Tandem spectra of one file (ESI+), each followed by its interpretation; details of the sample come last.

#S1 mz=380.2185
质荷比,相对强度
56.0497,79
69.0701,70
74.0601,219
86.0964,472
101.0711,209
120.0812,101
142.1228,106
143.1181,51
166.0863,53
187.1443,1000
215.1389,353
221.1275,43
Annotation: Assigned ions: 215.1389 C10H19N2O3+, 187.1443 C9H19N2O2+, 142.1228 C8H16NO+, 101.0711 C4H9N2O+, 86.0964 C5H12N+, 74.0601 C3H8NO+. Likely formula C19H29N3O5 ([M+H]+, ion C19H30N3O5+). Likely class: Polypeptides. Estimated probability 0.99. It comes off at 4.1 min.
Candidates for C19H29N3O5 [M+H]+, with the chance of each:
0.44 Thr-Ile-Phe, CCC(C)C(NC(=O)C(N)C(C)O)C(=O)NC(Cc1ccccc1)C(=O)O
0.07 Thr-Leu-Phe, CC(C)CC(NC(=O)C(N)C(C)O)C(=O)NC(Cc1ccccc1)C(=O)O
0.49 not listed

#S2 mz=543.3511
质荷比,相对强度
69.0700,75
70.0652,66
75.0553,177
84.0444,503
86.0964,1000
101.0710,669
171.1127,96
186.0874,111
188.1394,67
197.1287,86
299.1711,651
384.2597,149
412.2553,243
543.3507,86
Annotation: Likely formula C25H46N6O7 ([M+H]+, ion C25H47N6O7+). Estimated probability 0.99. It comes off at 4.2 min.

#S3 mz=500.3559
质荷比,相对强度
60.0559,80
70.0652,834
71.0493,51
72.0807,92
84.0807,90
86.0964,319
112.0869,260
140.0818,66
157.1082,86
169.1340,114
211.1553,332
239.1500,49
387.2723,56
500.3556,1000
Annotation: Main product ions: 211.1553 C10H19N4O+, 112.0869 C5H10N3+, 86.0964 C5H12N+, 70.0652 C4H8N+. Likely formula C23H45N7O5 ([M+H]+, ion C23H46N7O5+). Estimated probability 0.97. It comes off at 3.8 min.

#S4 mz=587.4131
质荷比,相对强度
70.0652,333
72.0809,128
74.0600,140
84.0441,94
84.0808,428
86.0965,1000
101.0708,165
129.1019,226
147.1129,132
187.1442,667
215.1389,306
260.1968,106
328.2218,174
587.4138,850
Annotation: Main product ions: 187.1442 C9H19N2O2+, 86.0965 C5H12N+, 84.0808 C5H10N+, 70.0652 C4H8N+. Likely formula C28H54N6O7 ([M+H]+, ion C28H55N6O7+). Estimated probability 0.95. It comes off at 3.8 min.

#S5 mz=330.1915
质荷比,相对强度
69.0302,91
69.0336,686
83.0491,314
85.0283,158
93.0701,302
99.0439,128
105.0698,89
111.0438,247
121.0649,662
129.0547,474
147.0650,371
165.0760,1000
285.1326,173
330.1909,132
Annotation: Main product ions: 165.0760 C6H13O5+, 129.0547 C6H9O3+, 121.0649 C8H9O+, 69.0336 C4H5O+. Ion formula C16H28NO6+; adduct and structure open. Estimated probability 0.94. It comes off at 4.1 min.

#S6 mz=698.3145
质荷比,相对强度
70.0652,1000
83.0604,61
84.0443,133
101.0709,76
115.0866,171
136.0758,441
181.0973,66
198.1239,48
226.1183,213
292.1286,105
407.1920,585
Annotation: Likely formula C33H43N7O10 ([M+H]+, ion C33H44N7O10+). Estimated probability 0.98. It comes off at 3.4 min.
Candidates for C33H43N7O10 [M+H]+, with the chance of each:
0.17 NC(=O)CCC(NC(=O)C1CCCN1C(=O)C(CCC(N)=O)NC(=O)C(N)Cc1ccc(O)cc1)C(=O)NC(Cc1ccc(O)cc1)C(=O)O (in silico)
0.83 not listed

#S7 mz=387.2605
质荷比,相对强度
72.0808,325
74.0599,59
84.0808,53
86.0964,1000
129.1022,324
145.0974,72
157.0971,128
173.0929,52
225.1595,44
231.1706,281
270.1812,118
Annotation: Likely formula C18H34N4O5 ([M+H]+, ion C18H35N4O5+). Likely class: Polypeptides. Estimated probability 0.98. It comes off at 4.1 min.

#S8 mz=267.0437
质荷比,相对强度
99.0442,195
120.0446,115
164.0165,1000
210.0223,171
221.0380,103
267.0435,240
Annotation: Fragment formulas: 210.0223 C9H8NO3S+, 164.0165 C8H6NOS+, 99.0442 C5H7O2+. Likely formula C11H10N2O4S ([M+H]+, ion C11H11N2O4S+). Likely class: Carboxylic acids and derivatives. Estimated probability 0.96. It comes off at 4.2 min.

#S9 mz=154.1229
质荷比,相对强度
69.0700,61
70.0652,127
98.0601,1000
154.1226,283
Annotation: Ion formula C9H16NO+; adduct and structure open. Estimated probability 1.00. It comes off at 3.7 min.

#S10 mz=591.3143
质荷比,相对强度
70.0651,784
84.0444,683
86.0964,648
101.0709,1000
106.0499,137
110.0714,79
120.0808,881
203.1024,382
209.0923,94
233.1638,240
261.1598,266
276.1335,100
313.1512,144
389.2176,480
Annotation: Fragments: 203.1024 C8H15N2O4+, 120.0808 C8H10N+, 101.0709 C4H9N2O+, 86.0964 C5H12N+, 84.0444 C4H6NO+, 70.0651 C4H8N+. Likely formula C28H42N6O8 ([M+H]+, ion C28H43N6O8+). Likely class: Polypeptides. Estimated probability 1.00. It comes off at 3.8 min.
Candidates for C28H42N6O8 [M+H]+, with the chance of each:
0.13 CC(C)CC(N)C(=O)NC(Cc1ccccc1)C(=O)NC(CCC(N)=O)C(=O)N1CCCC1C(=O)NC(CO)C(=O)O (in silico)
0.87 not listed

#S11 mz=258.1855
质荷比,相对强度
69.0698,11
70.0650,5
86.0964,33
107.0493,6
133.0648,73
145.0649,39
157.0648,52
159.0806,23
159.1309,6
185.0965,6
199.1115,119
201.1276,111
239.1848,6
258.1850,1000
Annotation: Dextrorphan, C17H23NO, [M+H]+, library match (level 2). SMILES CN1CCC23CCCCC2C1Cc1ccc(O)cc13 A positional isomer or stereoisomer could give the same spectrum. Class: Alkaloids and derivatives / Morphinans. It comes off at 4.0 min.

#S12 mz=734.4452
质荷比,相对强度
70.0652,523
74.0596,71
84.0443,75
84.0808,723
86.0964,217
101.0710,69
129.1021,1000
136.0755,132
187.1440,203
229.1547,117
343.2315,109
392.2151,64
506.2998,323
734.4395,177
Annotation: Assigned ions: 129.1021 C6H13N2O+, 86.0964 C5H12N+, 84.0808 C5H10N+, 70.0652 C4H8N+. Likely formula C36H59N7O9 ([M+H]+, ion C36H60N7O9+). Estimated probability 0.98. It comes off at 4.0 min.

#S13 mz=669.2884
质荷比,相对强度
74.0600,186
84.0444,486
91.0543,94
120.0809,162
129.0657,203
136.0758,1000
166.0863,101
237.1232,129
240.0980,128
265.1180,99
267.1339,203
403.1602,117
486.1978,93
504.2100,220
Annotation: Fragments: 504.2100 C23H30N5O8+, 267.1339 C13H19N2O4+, 136.0758 C8H10NO+, 129.0657 C5H9N2O2+, 84.0444 C4H6NO+, 74.0600 C3H8NO+. Likely formula C32H40N6O10 ([M+H]+, ion C32H41N6O10+). Likely class: Polypeptides. Estimated probability 0.94. It comes off at 4.2 min.
Candidates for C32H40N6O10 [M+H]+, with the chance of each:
0.17 CC(O)C(NC(=O)C(Cc1ccc(O)cc1)NC(=O)C(CCC(N)=O)NC(=O)C1CCC(=O)N1)C(=O)NC(Cc1ccccc1)C(=O)O (in silico)
0.03 NC(=O)CCC(NC(=O)C1CCC(=O)N1)C(=O)NC(Cc1ccc(O)cc1)C(=O)NC(CCO)C(=O)NC(Cc1ccccc1)C(=O)O (in silico)
0.80 not listed

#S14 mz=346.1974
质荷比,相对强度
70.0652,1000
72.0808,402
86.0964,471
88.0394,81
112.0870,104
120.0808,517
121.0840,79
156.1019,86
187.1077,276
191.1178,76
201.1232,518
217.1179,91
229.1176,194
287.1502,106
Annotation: Likely formula C15H27N3O6 ([M+H]+, ion C15H28N3O6+). Estimated probability 0.91. It comes off at 3.7 min.

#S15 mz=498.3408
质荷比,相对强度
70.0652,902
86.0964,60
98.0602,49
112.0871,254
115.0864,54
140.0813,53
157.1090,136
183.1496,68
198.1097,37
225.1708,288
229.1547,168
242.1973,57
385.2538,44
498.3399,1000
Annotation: Likely formula C23H43N7O5 ([M+H]+, ion C23H44N7O5+). Likely class: Polypeptides. Estimated probability 0.96. It comes off at 3.9 min.

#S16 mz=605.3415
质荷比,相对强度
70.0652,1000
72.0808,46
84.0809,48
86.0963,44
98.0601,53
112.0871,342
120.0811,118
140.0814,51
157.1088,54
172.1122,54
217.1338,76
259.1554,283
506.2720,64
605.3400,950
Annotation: Fragments: 259.1554 C14H19N4O+, 112.0871 C5H10N3+, 70.0652 C4H8N+. Likely formula C28H44N8O7 ([M+H]+, ion C28H45N8O7+). Likely class: Polypeptides. Estimated probability 0.95. It comes off at 3.8 min.
Candidates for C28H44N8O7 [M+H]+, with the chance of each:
0.21 CC(C)C(NC(=O)C(CO)NC(=O)C1CCCN1C(=O)C(Cc1ccccc1)NC(=O)C(N)CCCNC(=N)N)C(=O)O (in silico)
0.79 not listed

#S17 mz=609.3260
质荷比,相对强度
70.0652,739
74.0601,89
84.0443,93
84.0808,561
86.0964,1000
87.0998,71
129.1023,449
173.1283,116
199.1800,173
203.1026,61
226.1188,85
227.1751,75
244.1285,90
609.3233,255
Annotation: Ion formula C28H45N6O9+; adduct and structure open. Estimated probability 0.99. It comes off at 3.6 min.

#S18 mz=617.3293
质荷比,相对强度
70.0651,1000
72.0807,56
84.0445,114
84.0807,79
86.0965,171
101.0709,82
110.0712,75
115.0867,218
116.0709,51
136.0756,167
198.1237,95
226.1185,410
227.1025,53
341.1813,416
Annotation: Likely formula C30H44N6O8 ([M+H]+, ion C30H45N6O8+). Likely class: Polypeptides. Estimated probability 0.98. It comes off at 3.7 min.

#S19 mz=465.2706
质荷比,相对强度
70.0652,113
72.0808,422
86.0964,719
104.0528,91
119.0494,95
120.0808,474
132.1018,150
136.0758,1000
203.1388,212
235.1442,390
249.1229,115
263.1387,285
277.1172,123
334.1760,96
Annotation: Likely formula C23H36N4O6 ([M+H]+, ion C23H37N4O6+). Estimated probability 0.94. It comes off at 4.0 min.

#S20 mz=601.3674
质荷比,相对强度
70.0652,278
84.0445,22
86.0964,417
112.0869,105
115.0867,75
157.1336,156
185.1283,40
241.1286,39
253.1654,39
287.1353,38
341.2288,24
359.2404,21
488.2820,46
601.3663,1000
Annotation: Fragment formulas: 157.1336 C8H17N2O+, 112.0869 C5H10N3+, 86.0964 C5H12N+, 70.0652 C4H8N+. Likely formula C26H48N8O8 ([M+H]+, ion C26H49N8O8+). Estimated probability 0.99. It comes off at 3.5 min.

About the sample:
Organism or sample type: Homo sapiens
MS platform: Q Exactive
Clinical group: cystic fibrosis
Treatment: before Trikafta
Title: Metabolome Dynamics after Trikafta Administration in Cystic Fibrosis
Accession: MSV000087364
